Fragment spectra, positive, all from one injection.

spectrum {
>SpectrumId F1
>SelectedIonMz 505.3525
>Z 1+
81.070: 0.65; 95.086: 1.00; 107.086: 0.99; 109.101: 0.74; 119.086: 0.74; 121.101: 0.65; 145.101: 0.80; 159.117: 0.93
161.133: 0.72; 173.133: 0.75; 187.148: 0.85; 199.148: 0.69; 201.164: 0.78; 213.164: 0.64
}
C30H49O6+; most likely C30H48O6 as [M+H]+. No structure assigned. tR 4.1 min.
Fragment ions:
81.070 = C6H9+
95.086 = C7H11+
107.086 = C8H11+
109.101 = C8H13+
119.086 = C9H11+
121.101 = C9H13+
145.101 = C11H13+
159.117 = C12H15+
161.133 = C12H17+
173.133 = C13H17+
187.148 = C14H19+
199.148 = C15H19+
201.164 = C15H21+
213.164 = C16H21+
Ranked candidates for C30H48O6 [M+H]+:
0.07 Myrianthic acid, CC1CCC2(C(=O)O)CCC3(C)C(=CCC4C5(C)CC(O)C(O)C(C)(CO)C5CCC43C)C2C1(C)O
0.05 CC1(C)CCC23C(=O)OC4(CCC5C6(C)CC(O)C(O)C(C)(CO)C6CCC5(C)C4(C)CC2O)C3C1
0.88 none of these

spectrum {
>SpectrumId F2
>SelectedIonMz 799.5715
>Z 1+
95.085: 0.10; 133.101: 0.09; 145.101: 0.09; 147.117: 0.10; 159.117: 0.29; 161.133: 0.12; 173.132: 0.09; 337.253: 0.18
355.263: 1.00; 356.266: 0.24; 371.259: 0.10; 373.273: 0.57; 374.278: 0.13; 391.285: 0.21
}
Ion formula C48H79O9+; adduct and structure open. Another ion of the same compound would help confirm this. tR 4.1 min.
Fragment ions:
95.085 = C7H11+
133.101 = C10H13+
145.101 = C11H13+
147.117 = C11H15+
159.117 = C12H15+
161.133 = C12H17+
173.132 = C13H17+
337.253 = C24H33O+
355.263 = C24H35O2+
371.259 = C24H35O3+
373.273 = C24H37O3+
391.285 = C24H39O4+

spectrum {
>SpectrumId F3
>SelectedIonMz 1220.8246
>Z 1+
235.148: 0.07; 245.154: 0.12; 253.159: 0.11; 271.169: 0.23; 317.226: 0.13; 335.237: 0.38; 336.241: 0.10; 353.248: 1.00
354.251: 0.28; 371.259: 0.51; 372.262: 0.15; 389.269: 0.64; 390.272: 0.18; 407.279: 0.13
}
No annotation. tR 4.0 min.

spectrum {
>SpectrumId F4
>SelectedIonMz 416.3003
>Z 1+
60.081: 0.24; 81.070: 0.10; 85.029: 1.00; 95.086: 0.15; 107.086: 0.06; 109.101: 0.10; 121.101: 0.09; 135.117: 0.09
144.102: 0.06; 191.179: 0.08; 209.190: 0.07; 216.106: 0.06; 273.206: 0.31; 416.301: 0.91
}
Lipid: CAR 15:1;O2 (C22H41NO6, [M+H]+). The places of the oxygens and of any double bond are not determined. tR 4.0 min.
Fragment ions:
60.081 = C3H10N+
81.070 = C6H9+
85.029 = C4H5O2+
95.086 = C7H11+
107.086 = C8H11+
109.101 = C8H13+
121.101 = C9H13+
135.117 = C10H15+
144.102 = C7H14NO2+
191.179 = C14H23+
209.190 = C14H25O+
273.206 = C15H29O4+
416.301 = precursor

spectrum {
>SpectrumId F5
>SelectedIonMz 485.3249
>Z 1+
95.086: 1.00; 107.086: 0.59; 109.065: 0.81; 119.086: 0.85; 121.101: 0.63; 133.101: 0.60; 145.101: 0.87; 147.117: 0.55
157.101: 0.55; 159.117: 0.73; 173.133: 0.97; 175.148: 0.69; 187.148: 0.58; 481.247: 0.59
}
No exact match. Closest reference: enoxolone, CC1(C(=O)O)CCC2(C)CCC3(C)C(=CC(=O)C4C5(C)CCC(O)C(C)(C)C5CCC43C)C2C1 ([M+H-H2O]+ 453.3363), shifted by +31.9898 (+O2). Ion formula C30H45O5+. The link is tentative. tR 4.0 min.
Fragment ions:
95.086 = C7H11+
107.086 = C8H11+
109.065 = C7H9O+
119.086 = C9H11+
121.101 = C9H13+
133.101 = C10H13+
145.101 = C11H13+
147.117 = C11H15+
157.101 = C12H13+
159.117 = C12H15+
173.133 = C13H17+
175.148 = C13H19+
187.148 = C14H19+

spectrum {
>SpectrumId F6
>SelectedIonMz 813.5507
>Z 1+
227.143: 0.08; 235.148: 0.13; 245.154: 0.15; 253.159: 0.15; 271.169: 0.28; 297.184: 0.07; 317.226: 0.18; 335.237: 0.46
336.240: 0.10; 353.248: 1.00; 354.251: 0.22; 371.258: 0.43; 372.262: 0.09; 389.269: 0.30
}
Ion formula C48H77O10+; adduct and structure open. tR 4.0 min.
Fragment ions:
227.143 = C16H19O+
235.148 = C18H19+
245.154 = C16H21O2+
253.159 = C18H21O+
271.169 = C18H23O2+
297.184 = C20H25O2+
317.226 = C24H29+
335.237 = C24H31O+
353.248 = C24H33O2+
371.258 = C24H35O3+
389.269 = C24H37O4+

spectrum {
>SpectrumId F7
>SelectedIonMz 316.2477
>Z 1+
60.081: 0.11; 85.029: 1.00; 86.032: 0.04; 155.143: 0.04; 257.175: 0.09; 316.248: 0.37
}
C17H33NO4, seen as [M+H]+: CAR 10:0. tR 4.0 min.
Fragment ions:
60.081 = C3H10N+
85.029 = C4H5O2+
155.143 = C10H19O+
257.175 = C14H25O4+ (loss of C3H9N)
316.248 = precursor

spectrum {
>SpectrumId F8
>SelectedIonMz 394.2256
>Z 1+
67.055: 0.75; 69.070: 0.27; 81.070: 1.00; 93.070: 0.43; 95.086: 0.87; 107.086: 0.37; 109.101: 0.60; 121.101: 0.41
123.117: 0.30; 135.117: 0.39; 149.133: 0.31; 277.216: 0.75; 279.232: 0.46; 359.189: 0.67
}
C18H36NO6S+; most likely C18H32O6S as [M+NH4]+. No structure assigned. tR 3.9 min.
Fragment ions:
67.055 = C5H7+
69.070 = C5H9+
81.070 = C6H9+
93.070 = C7H9+
95.086 = C7H11+
107.086 = C8H11+
109.101 = C8H13+
121.101 = C9H13+
123.117 = C9H15+
135.117 = C10H15+
149.133 = C11H17+
359.189 = C18H31O5S+ (loss of H2O + NH3)

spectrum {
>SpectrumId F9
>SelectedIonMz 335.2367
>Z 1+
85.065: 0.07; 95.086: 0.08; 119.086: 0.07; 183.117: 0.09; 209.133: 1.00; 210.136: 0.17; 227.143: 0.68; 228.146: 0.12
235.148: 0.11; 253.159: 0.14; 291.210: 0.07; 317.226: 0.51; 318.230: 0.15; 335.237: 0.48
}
Best ion formula, uncertain: C24H31O+. tR 4.0 min.
Fragment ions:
85.065 = C5H9O+
95.086 = C7H11+
119.086 = C9H11+
183.117 = C14H15+
209.133 = C16H17+
227.143 = C16H19O+
235.148 = C18H19+
253.159 = C18H21O+ (loss of C6H10)
291.210 = C22H27+ (loss of C2H4O)
317.226 = C24H29+ (loss of H2O)
335.237 = precursor

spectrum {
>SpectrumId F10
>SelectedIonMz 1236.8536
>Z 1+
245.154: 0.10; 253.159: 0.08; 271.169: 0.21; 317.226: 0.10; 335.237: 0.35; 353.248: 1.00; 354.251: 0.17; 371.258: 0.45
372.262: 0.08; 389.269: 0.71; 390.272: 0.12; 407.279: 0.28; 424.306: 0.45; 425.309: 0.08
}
Unknown. tR 4.0 min.

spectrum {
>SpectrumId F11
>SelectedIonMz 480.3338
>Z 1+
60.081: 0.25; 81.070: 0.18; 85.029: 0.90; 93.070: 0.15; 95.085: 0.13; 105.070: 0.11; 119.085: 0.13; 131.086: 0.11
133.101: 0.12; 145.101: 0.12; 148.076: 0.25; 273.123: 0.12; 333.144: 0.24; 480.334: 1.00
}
[M+H]+ of CAR 20:4;O2, C27H45NO6 (rule-based lipid annotation). tR 3.9 min.
Fragment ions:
60.081 = C3H10N+
81.070 = C6H9+
85.029 = C4H5O2+
93.070 = C7H9+
95.085 = C7H11+
105.070 = C8H9+
119.085 = C9H11+
131.086 = C10H11+
133.101 = C10H13+
145.101 = C11H13+
148.076 = C9H10NO+
480.334 = precursor

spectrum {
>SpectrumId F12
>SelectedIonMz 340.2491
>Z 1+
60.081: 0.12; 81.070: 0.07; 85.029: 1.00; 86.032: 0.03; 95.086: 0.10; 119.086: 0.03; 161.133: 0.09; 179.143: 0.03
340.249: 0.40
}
Fragments are those of a acylcarnitine. Mass fits CAR 12:2, C19H33NO4, as [M+H]+. tR 4.1 min.
Fragment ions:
60.081 = C3H10N+
81.070 = C6H9+
85.029 = C4H5O2+
95.086 = C7H11+
161.133 = C12H17+
340.249 = precursor

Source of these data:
Species: Mus musculus
Acquired on: Q Exactive
Study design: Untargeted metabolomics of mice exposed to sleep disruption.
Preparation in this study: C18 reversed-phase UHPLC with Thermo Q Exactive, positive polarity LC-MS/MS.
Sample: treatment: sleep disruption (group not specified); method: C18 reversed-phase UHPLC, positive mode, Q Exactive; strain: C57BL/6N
Study: ONR MouseStudy
Keywords: Sleep disruption
